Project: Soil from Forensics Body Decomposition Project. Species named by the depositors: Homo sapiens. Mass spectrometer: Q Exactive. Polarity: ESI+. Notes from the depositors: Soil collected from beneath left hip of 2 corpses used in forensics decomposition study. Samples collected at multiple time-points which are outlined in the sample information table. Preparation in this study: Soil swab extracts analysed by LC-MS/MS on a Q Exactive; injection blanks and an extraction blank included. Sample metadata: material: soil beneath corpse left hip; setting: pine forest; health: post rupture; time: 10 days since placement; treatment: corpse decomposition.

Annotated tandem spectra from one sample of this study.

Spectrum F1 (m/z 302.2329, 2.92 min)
MZ=79.055|INT=61 C6H7+
MZ=81.070|INT=242 C6H9+
MZ=85.066|INT=72
MZ=93.070|INT=124 C7H9+
MZ=95.086|INT=235 C7H11+
MZ=99.081|INT=90 C6H11O+
MZ=102.092|INT=63 C5H12NO+
MZ=105.070|INT=77 C8H9+ (loss of C8H23NO4)
MZ=107.086|INT=108 C8H11+ (loss of C8H21NO4)
MZ=109.065|INT=55 C7H9O+ (loss of C9H23NO3)
MZ=109.101|INT=127 C8H13+ (loss of C8H19NO4)
MZ=116.107|INT=999 C6H14NO+ (loss of C10H18O3)
MZ=117.111|INT=84
MZ=119.086|INT=80 C9H11+ (loss of C7H21NO4)
MZ=121.103|INT=118
MZ=125.096|INT=69 C8H13O+ (loss of C8H19NO3)
MZ=131.086|INT=67 C10H11+ (loss of C6H21NO4)
MZ=133.101|INT=63
MZ=137.098|INT=56
MZ=145.102|INT=58
MZ=147.117|INT=93
MZ=149.098|INT=65
MZ=149.134|INT=93
MZ=161.132|INT=66 C12H17+ (loss of C4H15NO4)
MZ=166.125|INT=108
MZ=184.133|INT=473 C10H18NO2+ (loss of C6H14O2)
MZ=185.135|INT=73
MZ=202.144|INT=283 C10H20NO3+ (loss of C6H12O)
MZ=203.073|INT=59
MZ=244.227|INT=56 C14H30NO2+ (loss of C2H2O2)
MZ=249.185|INT=151 C16H25O2+ (loss of 2 H2O + NH3)
MZ=263.044|INT=55
MZ=267.195|INT=192 C16H27O3+ (loss of H2O + NH3)
MZ=284.222|INT=113 C16H30NO3+ (loss of H2O)
MZ=285.190|INT=56
MZ=302.235|INT=273 C16H32NO4+ precursor
Ion formula probably C16H32NO4+. Confidence 0.73.

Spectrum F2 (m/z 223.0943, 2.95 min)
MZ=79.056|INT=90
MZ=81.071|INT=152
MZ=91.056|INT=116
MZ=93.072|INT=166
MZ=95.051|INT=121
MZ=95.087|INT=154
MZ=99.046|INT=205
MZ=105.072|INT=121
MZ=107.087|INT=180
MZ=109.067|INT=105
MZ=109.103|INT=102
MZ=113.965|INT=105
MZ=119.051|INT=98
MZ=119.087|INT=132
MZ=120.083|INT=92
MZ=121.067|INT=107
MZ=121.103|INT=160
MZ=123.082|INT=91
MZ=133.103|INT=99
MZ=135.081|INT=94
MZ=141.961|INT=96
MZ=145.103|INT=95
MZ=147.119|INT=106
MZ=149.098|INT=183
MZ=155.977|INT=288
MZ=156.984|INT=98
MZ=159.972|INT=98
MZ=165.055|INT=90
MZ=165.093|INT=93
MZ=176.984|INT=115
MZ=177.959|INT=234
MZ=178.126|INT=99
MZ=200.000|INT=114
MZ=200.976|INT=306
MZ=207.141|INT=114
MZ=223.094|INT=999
No confident match or formula.

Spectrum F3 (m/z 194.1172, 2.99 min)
MZ=79.055|INT=52 C6H7+ (loss of C5H9NO2)
MZ=81.070|INT=77 C6H9+ (loss of C5H7NO2)
MZ=83.050|INT=30 C5H7O+ (loss of C6H9NO)
MZ=89.060|INT=118
MZ=91.055|INT=36 C7H7+ (loss of C4H9NO2)
MZ=93.070|INT=112 C7H9+ (loss of C4H7NO2)
MZ=95.086|INT=61 C7H11+ (loss of C4H5NO2)
MZ=97.065|INT=50 C6H9O+ (loss of C5H7NO)
MZ=105.070|INT=48 C8H9+ (loss of C3H7NO2)
MZ=107.049|INT=52 C7H7O+ (loss of C4H9NO)
MZ=107.086|INT=79 C8H11+ (loss of C3H5NO2)
MZ=109.065|INT=27 C7H9O+ (loss of C4H7NO)
MZ=109.101|INT=31 C8H13+ (loss of C3H3NO2)
MZ=113.964|INT=70
MZ=119.086|INT=48 C9H11+ (loss of C2H5NO2)
MZ=121.065|INT=28 C8H9O+ (loss of C3H7NO)
MZ=121.101|INT=62
MZ=131.086|INT=42 C10H11+ (loss of CH5NO2)
MZ=131.974|INT=43
MZ=133.086|INT=31
MZ=133.101|INT=112
MZ=135.044|INT=515 C8H7O2+ (loss of C3H9N)
MZ=135.080|INT=68 C9H11O+ (loss of C2H5NO)
MZ=135.117|INT=215
MZ=136.047|INT=53
MZ=138.066|INT=92
MZ=147.117|INT=41
MZ=149.096|INT=41 C10H13O+ (loss of CH3NO)
MZ=149.132|INT=46
MZ=151.111|INT=36 C10H15O+ (loss of HNCO)
MZ=152.059|INT=27
MZ=159.117|INT=45
MZ=170.973|INT=45
MZ=175.112|INT=34
MZ=177.127|INT=83
MZ=194.117|INT=999 C11H16NO2+ precursor
Composition C11H16NO2+; not identified further. Confidence 0.99.

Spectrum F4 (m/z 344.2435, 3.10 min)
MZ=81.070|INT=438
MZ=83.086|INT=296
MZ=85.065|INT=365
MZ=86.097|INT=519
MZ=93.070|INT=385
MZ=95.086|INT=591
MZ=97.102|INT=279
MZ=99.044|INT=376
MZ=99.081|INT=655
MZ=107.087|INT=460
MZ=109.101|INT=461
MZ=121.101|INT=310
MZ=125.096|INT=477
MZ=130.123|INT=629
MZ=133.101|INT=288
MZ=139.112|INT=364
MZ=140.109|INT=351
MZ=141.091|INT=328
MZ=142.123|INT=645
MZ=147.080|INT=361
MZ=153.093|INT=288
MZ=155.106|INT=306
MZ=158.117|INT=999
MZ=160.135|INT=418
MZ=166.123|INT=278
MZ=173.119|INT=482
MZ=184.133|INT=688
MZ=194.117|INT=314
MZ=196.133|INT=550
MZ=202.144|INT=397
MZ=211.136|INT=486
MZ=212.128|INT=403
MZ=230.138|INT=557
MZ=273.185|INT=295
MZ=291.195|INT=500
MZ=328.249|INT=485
No confident match or formula.

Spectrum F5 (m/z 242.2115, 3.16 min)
MZ=76.040|INT=28 C2H6NO2+ (loss of C12H22)
MZ=81.070|INT=147 C6H9+ (loss of C8H19NO2)
MZ=83.086|INT=99 C6H11+ (loss of C8H17NO2)
MZ=91.055|INT=52 C7H7+ (loss of C7H21NO2)
MZ=93.070|INT=60 C7H9+ (loss of C7H19NO2)
MZ=95.086|INT=136 C7H11+ (loss of C7H17NO2)
MZ=97.065|INT=31 C6H9O+ (loss of C8H19NO)
MZ=97.102|INT=95 C7H13+ (loss of C7H15NO2)
MZ=105.034|INT=165
MZ=105.070|INT=51 C8H9+ (loss of C6H19NO2)
MZ=107.087|INT=69
MZ=109.101|INT=185 C8H13+ (loss of C6H15NO2)
MZ=111.117|INT=31 C8H15+ (loss of C6H13NO2)
MZ=119.086|INT=88 C9H11+ (loss of C5H17NO2)
MZ=121.101|INT=60
MZ=123.081|INT=38 C8H11O+ (loss of C6H17NO)
MZ=123.117|INT=84 C9H15+ (loss of C5H13NO2)
MZ=125.096|INT=31 C8H13O+ (loss of C6H15NO)
MZ=127.112|INT=54 C8H15O+ (loss of C6H13NO)
MZ=133.101|INT=136
MZ=137.096|INT=45
MZ=145.103|INT=38
MZ=147.117|INT=73
MZ=149.096|INT=30
MZ=151.114|INT=55
MZ=163.112|INT=55
MZ=163.148|INT=29 C12H19+ (loss of C2H9NO2)
MZ=165.166|INT=35
MZ=189.164|INT=115 C14H21+ (loss of 2 H2O + NH3)
MZ=191.107|INT=106
MZ=198.221|INT=113 C13H28N+ (loss of CO2)
MZ=207.174|INT=41 C14H23O+ (loss of H2O + NH3)
MZ=209.117|INT=41
MZ=226.180|INT=61 C13H24NO2+ (loss of CH4)
MZ=227.127|INT=88
MZ=242.211|INT=999 C14H28NO2+ precursor
Composition C14H28NO2+; not identified further. Confidence 1.00.

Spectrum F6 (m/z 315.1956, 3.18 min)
MZ=81.069|INT=220 C6H9+
MZ=93.069|INT=124
MZ=95.084|INT=264
MZ=105.069|INT=97
MZ=107.084|INT=140
MZ=109.100|INT=172
MZ=119.084|INT=98
MZ=121.101|INT=182
MZ=123.117|INT=106 C9H15+ (loss of C11H12O3)
MZ=131.086|INT=107 C10H11+ (loss of C10H16O3)
MZ=133.101|INT=137
MZ=135.117|INT=102
MZ=145.101|INT=150
MZ=147.117|INT=127
MZ=149.060|INT=155 C9H9O2+ (loss of C11H18O)
MZ=149.096|INT=453 C10H13O+ (loss of C10H14O2)
MZ=159.117|INT=122
MZ=161.132|INT=138 C12H17+ (loss of C8H10O3)
MZ=163.112|INT=105 C11H15O+ (loss of C9H12O2)
MZ=171.080|INT=250 C12H11O+ (loss of C8H16O2)
MZ=175.112|INT=172 C12H15O+ (loss of C8H12O2)
MZ=175.148|INT=99 C13H19+ (loss of C7H8O3)
MZ=185.133|INT=119 C14H17+ (loss of C6H10O3)
MZ=211.148|INT=136 C16H19+ (loss of C4H8O3)
MZ=213.127|INT=120 C15H17O+ (loss of C5H10O2)
MZ=227.143|INT=519 C16H19O+ (loss of C4H8O2)
MZ=228.146|INT=105
MZ=253.195|INT=151 C19H25+ (loss of CH2O3)
MZ=255.137|INT=102 C17H19O2+ (loss of C3H8O)
MZ=269.190|INT=999 C19H25O+ (loss of CH2O2)
MZ=270.193|INT=231
MZ=271.204|INT=135 C19H27O+ (loss of CO2)
MZ=297.185|INT=144 C20H25O2+ (loss of H2O)
MZ=299.167|INT=149
MZ=299.201|INT=127
MZ=315.197|INT=442 C20H27O3+ precursor
Composition C20H27O3+; not identified further. Confidence 1.00.

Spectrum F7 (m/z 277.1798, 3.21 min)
MZ=81.070|INT=108 C6H9+ (loss of C11H16O3)
MZ=93.070|INT=92 C7H9+ (loss of C10H16O3)
MZ=95.086|INT=124 C7H11+ (loss of C10H14O3)
MZ=97.065|INT=102 C6H9O+ (loss of C11H16O2)
MZ=105.070|INT=79 C8H9+ (loss of C9H16O3)
MZ=107.086|INT=86 C8H11+ (loss of C9H14O3)
MZ=109.065|INT=201 C7H9O+ (loss of C10H16O2)
MZ=109.101|INT=71 C8H13+ (loss of C9H12O3)
MZ=111.081|INT=78 C7H11O+ (loss of C10H14O2)
MZ=119.086|INT=72 C9H11+ (loss of C8H14O3)
MZ=121.066|INT=61
MZ=121.101|INT=281
MZ=123.081|INT=355 C8H11O+ (loss of C9H14O2)
MZ=131.085|INT=71 C10H11+ (loss of C7H14O3)
MZ=133.101|INT=78
MZ=135.080|INT=51 C9H11O+ (loss of C8H14O2)
MZ=135.117|INT=89
MZ=139.112|INT=80
MZ=145.101|INT=53
MZ=147.117|INT=84
MZ=149.023|INT=94
MZ=149.096|INT=81 C10H13O+ (loss of C7H12O2)
MZ=149.133|INT=41 C11H17+ (loss of C6H8O3)
MZ=157.101|INT=79 C12H13+ (loss of C5H12O3)
MZ=159.117|INT=52
MZ=161.096|INT=44 C11H13O+ (loss of C6H12O2)
MZ=167.109|INT=55
MZ=171.117|INT=40 C13H15+ (loss of C4H10O3)
MZ=173.132|INT=95
MZ=213.164|INT=211 C16H21+ (loss of CH2O2 + H2O)
MZ=214.170|INT=54
MZ=231.174|INT=475 C16H23O+ (loss of CH2O2)
MZ=232.178|INT=109
MZ=259.173|INT=85
MZ=261.146|INT=153
MZ=277.184|INT=999
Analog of pinusolidic acid (C=C1CCC2C(C)(C(=O)O)CCCC2(C)C1CCC1=CCOC1=O); mass difference -56.0262, -C3H4O. So [M+H]+ of C17H24O3. Treat the relationship as a lead only.

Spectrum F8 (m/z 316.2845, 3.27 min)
MZ=81.070|INT=93 C6H9+
MZ=83.086|INT=191 C6H11+
MZ=93.070|INT=36 C7H9+
MZ=95.086|INT=99 C7H11+
MZ=97.065|INT=23 C6H9O+
MZ=97.102|INT=231 C7H13+
MZ=107.086|INT=46 C8H11+
MZ=109.101|INT=80 C8H13+
MZ=111.117|INT=126 C8H15+
MZ=119.086|INT=36 C9H11+ (loss of C9H27NO3)
MZ=121.101|INT=61
MZ=123.117|INT=47 C9H15+ (loss of C9H23NO3)
MZ=125.096|INT=25 C8H13O+ (loss of C10H25NO2)
MZ=125.133|INT=46 C9H17+ (loss of C9H21NO3)
MZ=133.101|INT=49
MZ=135.117|INT=44
MZ=139.112|INT=24 C9H15O+ (loss of C9H23NO2)
MZ=147.117|INT=52
MZ=149.132|INT=48 C11H17+ (loss of C7H21NO3)
MZ=151.112|INT=29 C10H15O+ (loss of C8H23NO2)
MZ=161.132|INT=62 C12H17+ (loss of C6H21NO3)
MZ=163.148|INT=92 C12H19+ (loss of C6H19NO3)
MZ=165.127|INT=41 C11H17O+ (loss of C7H21NO2)
MZ=167.143|INT=27 C11H19O+ (loss of C7H19NO2)
MZ=175.148|INT=49
MZ=179.143|INT=38
MZ=181.159|INT=25
MZ=189.163|INT=37
MZ=193.159|INT=32
MZ=205.159|INT=23
MZ=207.174|INT=26
MZ=245.226|INT=85 C18H29+ (loss of H9NO3)
MZ=263.237|INT=106 C18H31O+ (loss of 2 H2O + NH3)
MZ=264.240|INT=24
MZ=301.183|INT=25
MZ=316.284|INT=999 C18H38NO3+ precursor
Composition C18H38NO3+; not identified further. Confidence 0.97.

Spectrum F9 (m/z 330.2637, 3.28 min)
MZ=79.055|INT=32 C6H7+
MZ=81.070|INT=81 C6H9+
MZ=83.086|INT=34 C6H11+
MZ=91.055|INT=24 C7H7+
MZ=93.070|INT=78 C7H9+
MZ=95.086|INT=72 C7H11+
MZ=97.102|INT=30 C7H13+
MZ=107.086|INT=79 C8H11+
MZ=109.101|INT=44 C8H13+
MZ=119.086|INT=29 C9H11+
MZ=121.101|INT=225
MZ=122.105|INT=27
MZ=131.085|INT=30 C10H11+ (loss of C8H25NO4)
MZ=133.101|INT=46
MZ=135.117|INT=169
MZ=145.101|INT=28
MZ=147.117|INT=41
MZ=149.132|INT=65 C11H17+ (loss of C7H19NO4)
MZ=151.112|INT=44 C10H15O+ (loss of C8H21NO3)
MZ=159.117|INT=43
MZ=161.132|INT=34 C12H17+ (loss of C6H19NO4)
MZ=163.112|INT=30
MZ=165.127|INT=23 C11H17O+ (loss of C7H19NO3)
MZ=173.132|INT=31 C13H17+ (loss of C5H19NO4)
MZ=177.127|INT=26
MZ=181.122|INT=24
MZ=195.138|INT=31
MZ=219.138|INT=29
MZ=241.195|INT=35 C18H25+ (loss of H11NO4)
MZ=255.158|INT=24
MZ=259.205|INT=57 C18H27O+ (loss of H9NO3)
MZ=277.216|INT=707 C18H29O2+ (loss of 2 H2O + NH3)
MZ=278.219|INT=183
MZ=295.227|INT=95 C18H31O3+ (loss of H2O + NH3)
MZ=296.230|INT=24
MZ=330.263|INT=999 C18H36NO4+ precursor
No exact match. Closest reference: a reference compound, CC(CCC1(C)C(C)CCC2(CO)C(CO)=CCCC21)CC(=O)O ([M+NH4]+ 356.2795), shifted by -26.0157 (-C2H2). Ion C18H36NO4+, neutral C18H32O4. The scaffold is a hypothesis.

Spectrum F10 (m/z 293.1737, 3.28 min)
MZ=81.070|INT=228 C6H9+
MZ=93.071|INT=227
MZ=95.050|INT=178 C6H7O+ (loss of C11H18O3)
MZ=95.086|INT=267 C7H11+ (loss of C10H14O4)
MZ=97.065|INT=93 C6H9O+ (loss of C11H16O3)
MZ=105.070|INT=186 C8H9+ (loss of C9H16O4)
MZ=107.051|INT=122
MZ=107.086|INT=251 C8H11+ (loss of C9H14O4)
MZ=109.065|INT=98 C7H9O+ (loss of C10H16O3)
MZ=109.101|INT=205 C8H13+ (loss of C9H12O4)
MZ=119.086|INT=184 C9H11+ (loss of C8H14O4)
MZ=121.101|INT=171
MZ=123.081|INT=138 C8H11O+ (loss of C9H14O3)
MZ=125.060|INT=99 C7H9O2+ (loss of C10H16O2)
MZ=125.096|INT=162 C8H13O+ (loss of C9H12O3)
MZ=131.087|INT=103
MZ=133.103|INT=203
MZ=135.080|INT=100 C9H11O+ (loss of C8H14O3)
MZ=135.117|INT=119
MZ=137.096|INT=101 C9H13O+ (loss of C8H12O3)
MZ=145.101|INT=176
MZ=147.080|INT=99 C10H11O+ (loss of C7H14O3)
MZ=147.117|INT=147
MZ=149.096|INT=141 C10H13O+ (loss of C7H12O3)
MZ=151.112|INT=155 C10H15O+ (loss of C7H10O3)
MZ=157.101|INT=95 C12H13+ (loss of C5H12O4)
MZ=159.117|INT=139
MZ=161.096|INT=94 C11H13O+ (loss of C6H12O3)
MZ=163.112|INT=127 C11H15O+ (loss of C6H10O3)
MZ=229.158|INT=329 C16H21O+ (loss of CH2O2 + H2O)
MZ=247.169|INT=273 C16H23O2+ (loss of CH2O2)
MZ=275.168|INT=223
MZ=275.205|INT=227
MZ=277.087|INT=132
MZ=277.147|INT=120
MZ=293.177|INT=999 C17H25O4+ precursor
Composition C17H25O4+; not identified further. Confidence 0.99.

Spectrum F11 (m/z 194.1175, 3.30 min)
MZ=79.055|INT=44 C6H7+ (loss of C5H9NO2)
MZ=81.070|INT=80 C6H9+ (loss of C5H7NO2)
MZ=89.060|INT=123
MZ=91.055|INT=22 C7H7+ (loss of C4H9NO2)
MZ=93.070|INT=95 C7H9+ (loss of C4H7NO2)
MZ=95.049|INT=20 C6H7O+ (loss of C5H9NO)
MZ=95.086|INT=57 C7H11+ (loss of C4H5NO2)
MZ=105.070|INT=40 C8H9+ (loss of C3H7NO2)
MZ=107.050|INT=49 C7H7O+ (loss of C4H9NO)
MZ=107.086|INT=77 C8H11+ (loss of C3H5NO2)
MZ=109.102|INT=26 C8H13+ (loss of C3H3NO2)
MZ=109.959|INT=21
MZ=113.964|INT=100
MZ=119.086|INT=36 C9H11+ (loss of C2H5NO2)
MZ=121.065|INT=24 C8H9O+ (loss of C3H7NO)
MZ=121.101|INT=40
MZ=131.085|INT=29 C10H11+ (loss of CH5NO2)
MZ=131.974|INT=60
MZ=133.086|INT=33
MZ=133.101|INT=75
MZ=135.044|INT=486 C8H7O2+ (loss of C3H9N)
MZ=135.080|INT=58 C9H11O+ (loss of C2H5NO)
MZ=135.117|INT=150
MZ=136.047|INT=48
MZ=137.096|INT=23 C9H13O+ (loss of C2H3NO)
MZ=138.066|INT=86
MZ=141.970|INT=26
MZ=147.117|INT=28
MZ=149.096|INT=35 C10H13O+ (loss of CH3NO)
MZ=149.133|INT=43
MZ=152.143|INT=21
MZ=159.117|INT=33
MZ=170.973|INT=39
MZ=177.091|INT=22 C11H13O2+ (loss of NH3)
MZ=177.127|INT=60
MZ=194.117|INT=999 C11H16NO2+ precursor
Composition C11H16NO2+; not identified further. Confidence 0.99.

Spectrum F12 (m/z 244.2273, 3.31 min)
MZ=79.056|INT=43
MZ=81.070|INT=132 C6H9+ (loss of C8H21NO2)
MZ=83.086|INT=73 C6H11+ (loss of C8H19NO2)
MZ=86.097|INT=445 C5H12N+ (loss of C9H18O2)
MZ=87.101|INT=48
MZ=93.070|INT=67 C7H9+ (loss of C7H21NO2)
MZ=95.086|INT=116 C7H11+ (loss of C7H19NO2)
MZ=97.102|INT=55 C7H13+ (loss of C7H17NO2)
MZ=105.035|INT=43
MZ=105.070|INT=56 C8H9+ (loss of C6H21NO2)
MZ=107.087|INT=99
MZ=109.103|INT=124
MZ=119.087|INT=46
MZ=121.101|INT=78
MZ=125.098|INT=46
MZ=133.103|INT=84
MZ=135.117|INT=70
MZ=139.113|INT=39
MZ=145.103|INT=69
MZ=147.119|INT=53
MZ=149.098|INT=40
MZ=149.135|INT=53
MZ=152.109|INT=44
MZ=157.103|INT=40
MZ=170.117|INT=167
MZ=171.121|INT=42
MZ=185.133|INT=54
MZ=191.182|INT=107
MZ=198.221|INT=237 C13H28N+ (loss of CH2O2)
MZ=199.152|INT=60
MZ=199.228|INT=42
MZ=209.190|INT=54 C14H25O+ (loss of H2O + NH3)
MZ=226.180|INT=125
MZ=226.216|INT=73 C14H28NO+ (loss of H2O)
MZ=227.224|INT=39
MZ=244.227|INT=999 C14H30NO2+ precursor
Composition C14H30NO2+; not identified further. Confidence 0.97.

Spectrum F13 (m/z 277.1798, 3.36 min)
MZ=79.055|INT=141 C6H7+ (loss of C11H18O3)
MZ=81.070|INT=347 C6H9+ (loss of C11H16O3)
MZ=93.070|INT=322 C7H9+ (loss of C10H16O3)
MZ=95.086|INT=362 C7H11+ (loss of C10H14O3)
MZ=99.044|INT=241
MZ=105.070|INT=259 C8H9+ (loss of C9H16O3)
MZ=107.086|INT=320 C8H11+ (loss of C9H14O3)
MZ=109.065|INT=260 C7H9O+ (loss of C10H16O2)
MZ=109.102|INT=225 C8H13+ (loss of C9H12O3)
MZ=111.081|INT=127
MZ=119.086|INT=287 C9H11+ (loss of C8H14O3)
MZ=121.065|INT=125 C8H9O+ (loss of C9H16O2)
MZ=121.101|INT=292
MZ=123.080|INT=152 C8H11O+ (loss of C9H14O2)
MZ=125.096|INT=255
MZ=131.087|INT=202
MZ=133.101|INT=282
MZ=135.080|INT=248 C9H11O+ (loss of C8H14O2)
MZ=135.117|INT=190
MZ=145.101|INT=240
MZ=147.117|INT=166
MZ=149.023|INT=325
MZ=149.096|INT=189 C10H13O+ (loss of C7H12O2)
MZ=157.101|INT=165 C12H13+ (loss of C5H12O3)
MZ=159.117|INT=202
MZ=161.098|INT=146
MZ=161.135|INT=162
MZ=171.119|INT=129
MZ=191.106|INT=212
MZ=213.167|INT=168
MZ=231.174|INT=266 C16H23O+ (loss of CH2O2)
MZ=233.096|INT=149
MZ=259.174|INT=203
MZ=261.090|INT=228
MZ=261.152|INT=151
MZ=277.184|INT=999 C17H25O3+ precursor
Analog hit: a known compound | C=C1CCC2C(C)(C(=O)O)CCCC2(C)C1CCC(=CCO)CO | [M+H-H2O]+ | delta -42.0470 | -C3H6. That gives C17H25O3+. The scaffold is a hypothesis.

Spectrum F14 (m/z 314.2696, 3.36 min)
MZ=81.070|INT=320 C6H9+
MZ=83.086|INT=267 C6H11+
MZ=91.055|INT=74 C7H7+
MZ=93.070|INT=131 C7H9+
MZ=95.086|INT=433 C7H11+
MZ=97.102|INT=245 C7H13+
MZ=105.070|INT=104 C8H9+
MZ=107.086|INT=150 C8H11+
MZ=109.101|INT=293 C8H13+
MZ=111.081|INT=75 C7H11O+
MZ=111.117|INT=138 C8H15+
MZ=119.086|INT=112 C9H11+ (loss of C9H25NO3)
MZ=121.101|INT=206
MZ=123.117|INT=126 C9H15+ (loss of C9H21NO3)
MZ=125.098|INT=74
MZ=133.101|INT=155
MZ=135.117|INT=201
MZ=145.101|INT=223
MZ=147.117|INT=148
MZ=149.060|INT=159
MZ=149.132|INT=88 C11H17+ (loss of C7H19NO3)
MZ=151.112|INT=73 C10H15O+ (loss of C8H21NO2)
MZ=161.132|INT=142 C12H17+ (loss of C6H19NO3)
MZ=163.112|INT=119 C11H15O+ (loss of C7H21NO2)
MZ=163.150|INT=75
MZ=175.112|INT=92
MZ=245.226|INT=89
MZ=251.180|INT=127
MZ=261.221|INT=125 C18H29O+ (loss of 2 H2O + NH3)
MZ=263.237|INT=137
MZ=269.190|INT=267
MZ=279.231|INT=484 C18H31O2+ (loss of H2O + NH3)
MZ=280.235|INT=114
MZ=297.190|INT=88
MZ=298.279|INT=150
MZ=314.271|INT=999 C18H36NO3+ precursor
Likely formula C18H32O3 ([M+NH4]+, ion C18H36NO3+). Confidence 0.93.

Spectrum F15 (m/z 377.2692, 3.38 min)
MZ=81.070|INT=335 C6H9+
MZ=93.070|INT=352 C7H9+
MZ=95.086|INT=480 C7H11+
MZ=105.071|INT=286
MZ=107.086|INT=416 C8H11+
MZ=109.065|INT=229 C7H9O+
MZ=109.101|INT=363 C8H13+
MZ=119.087|INT=462
MZ=121.066|INT=226
MZ=121.101|INT=353
MZ=123.080|INT=209 C8H11O+
MZ=125.096|INT=224 C8H13O+
MZ=131.086|INT=269 C10H11+
MZ=133.101|INT=329
MZ=135.080|INT=219 C9H11O+
MZ=137.096|INT=909 C9H13O+
MZ=145.101|INT=318
MZ=147.117|INT=311
MZ=149.096|INT=173 C10H13O+
MZ=157.101|INT=202 C12H13+
MZ=159.117|INT=319
MZ=161.132|INT=192 C12H17+
MZ=171.117|INT=194 C13H15+
MZ=173.132|INT=287 C13H17+
MZ=175.148|INT=173 C13H19+
MZ=177.166|INT=196
MZ=185.132|INT=213 C14H17+ (loss of C9H20O4)
MZ=187.148|INT=401 C14H19+ (loss of C9H18O4)
MZ=189.163|INT=175 C14H21+ (loss of C9H16O4)
MZ=199.148|INT=558 C15H19+ (loss of C8H18O4)
MZ=205.158|INT=269 C14H21O+ (loss of C9H16O3)
MZ=217.159|INT=189 C15H21O+ (loss of C8H16O3)
MZ=323.236|INT=414 C23H31O+ (loss of 3 H2O)
MZ=341.247|INT=999 C23H33O2+ (loss of 2 H2O)
MZ=342.249|INT=315
MZ=377.274|INT=282
Likely formula C23H36O4 ([M+H]+, ion C23H37O4+). Confidence 0.79.

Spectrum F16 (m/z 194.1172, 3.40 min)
MZ=79.055|INT=34 C6H7+ (loss of C5H9NO2)
MZ=81.070|INT=70 C6H9+ (loss of C5H7NO2)
MZ=83.086|INT=18
MZ=89.060|INT=111
MZ=91.055|INT=32 C7H7+ (loss of C4H9NO2)
MZ=93.070|INT=86 C7H9+ (loss of C4H7NO2)
MZ=95.049|INT=20 C6H7O+ (loss of C5H9NO)
MZ=95.086|INT=52 C7H11+ (loss of C4H5NO2)
MZ=105.070|INT=31 C8H9+ (loss of C3H7NO2)
MZ=107.049|INT=51 C7H7O+ (loss of C4H9NO)
MZ=107.086|INT=60 C8H11+ (loss of C3H5NO2)
MZ=109.102|INT=22 C8H13+ (loss of C3H3NO2)
MZ=113.964|INT=96
MZ=119.086|INT=33 C9H11+ (loss of C2H5NO2)
MZ=121.102|INT=41
MZ=131.086|INT=31 C10H11+ (loss of CH5NO2)
MZ=131.974|INT=45
MZ=133.086|INT=32
MZ=133.101|INT=67
MZ=135.044|INT=478 C8H7O2+ (loss of C3H9N)
MZ=135.080|INT=38 C9H11O+ (loss of C2H5NO)
MZ=135.117|INT=145
MZ=136.047|INT=44
MZ=137.096|INT=26 C9H13O+ (loss of C2H3NO)
MZ=138.066|INT=91
MZ=141.970|INT=19
MZ=147.117|INT=28
MZ=149.096|INT=22 C10H13O+ (loss of CH3NO)
MZ=149.132|INT=47
MZ=149.961|INT=20
MZ=159.117|INT=31
MZ=164.059|INT=18
MZ=167.085|INT=18
MZ=170.973|INT=35
MZ=177.127|INT=67
MZ=194.117|INT=999 C11H16NO2+ precursor
Composition C11H16NO2+; not identified further. Confidence 0.99.

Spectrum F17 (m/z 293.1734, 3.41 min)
MZ=79.055|INT=59 C6H7+
MZ=81.070|INT=147 C6H9+
MZ=83.086|INT=77 C6H11+
MZ=93.070|INT=127 C7H9+
MZ=95.086|INT=134 C7H11+ (loss of C10H14O4)
MZ=97.065|INT=59 C6H9O+ (loss of C11H16O3)
MZ=105.070|INT=99 C8H9+ (loss of C9H16O4)
MZ=107.086|INT=133 C8H11+ (loss of C9H14O4)
MZ=109.066|INT=64
MZ=109.101|INT=110 C8H13+ (loss of C9H12O4)
MZ=119.086|INT=109 C9H11+ (loss of C8H14O4)
MZ=121.101|INT=114
MZ=125.096|INT=73 C8H13O+ (loss of C9H12O3)
MZ=131.085|INT=57 C10H11+ (loss of C7H14O4)
MZ=133.101|INT=103
MZ=135.117|INT=108
MZ=145.101|INT=71
MZ=147.117|INT=111
MZ=149.096|INT=63 C10H13O+ (loss of C7H12O3)
MZ=151.112|INT=69 C10H15O+ (loss of C7H10O3)
MZ=157.101|INT=62 C12H13+ (loss of C5H12O4)
MZ=159.117|INT=75
MZ=171.117|INT=64 C13H15+ (loss of C4H10O4)
MZ=201.164|INT=58 C15H21+ (loss of C2H4O4)
MZ=211.148|INT=95 C16H19+ (loss of CH6O4)
MZ=213.164|INT=100 C16H21+ (loss of CH4O4)
MZ=229.159|INT=294 C16H21O+ (loss of CH2O2 + H2O)
MZ=231.174|INT=167 C16H23O+ (loss of CH2O3)
MZ=247.169|INT=249 C16H23O2+ (loss of CH2O2)
MZ=259.173|INT=115
MZ=275.168|INT=207
MZ=275.205|INT=71
MZ=276.174|INT=69
MZ=277.184|INT=115
MZ=277.221|INT=122
MZ=293.177|INT=999 C17H25O4+ precursor
Composition C17H25O4+; not identified further. Confidence 0.93.

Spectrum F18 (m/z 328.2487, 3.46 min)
MZ=76.040|INT=51 C2H6NO2+
MZ=81.070|INT=51 C6H9+
MZ=83.086|INT=63 C6H11+
MZ=93.070|INT=34
MZ=95.086|INT=56 C7H11+
MZ=97.102|INT=64 C7H13+
MZ=99.081|INT=159 C6H11O+
MZ=100.112|INT=999 C6H14N+
MZ=101.116|INT=74
MZ=107.086|INT=52 C8H11+
MZ=109.101|INT=72 C8H13+
MZ=116.107|INT=69 C6H14NO+
MZ=121.101|INT=32
MZ=125.096|INT=81 C8H13O+
MZ=130.123|INT=157 C7H16NO+ (loss of C11H18O3)
MZ=139.112|INT=90 C9H15O+ (loss of C9H19NO3)
MZ=140.143|INT=38
MZ=142.123|INT=174 C8H16NO+ (loss of C10H18O3)
MZ=144.138|INT=98 C8H18NO+ (loss of C10H16O3)
MZ=155.107|INT=30
MZ=173.117|INT=68 C9H17O3+ (loss of C9H17NO)
MZ=180.138|INT=37
MZ=189.112|INT=39
MZ=193.122|INT=59
MZ=196.133|INT=175 C11H18NO2+ (loss of C7H16O2)
MZ=198.149|INT=43 C11H20NO2+ (loss of C7H14O2)
MZ=211.133|INT=131 C12H19O3+ (loss of C6H15NO)
MZ=212.165|INT=44 C12H22NO2+ (loss of C6H12O2)
MZ=214.144|INT=50 C11H20NO3+ (loss of C7H14O)
MZ=268.227|INT=35
MZ=292.227|INT=32
MZ=293.209|INT=60
MZ=295.226|INT=67
MZ=310.237|INT=37
MZ=312.253|INT=47
MZ=328.251|INT=70 C18H34NO4+ precursor
Composition C18H34NO4+; not identified further. Confidence 0.99.
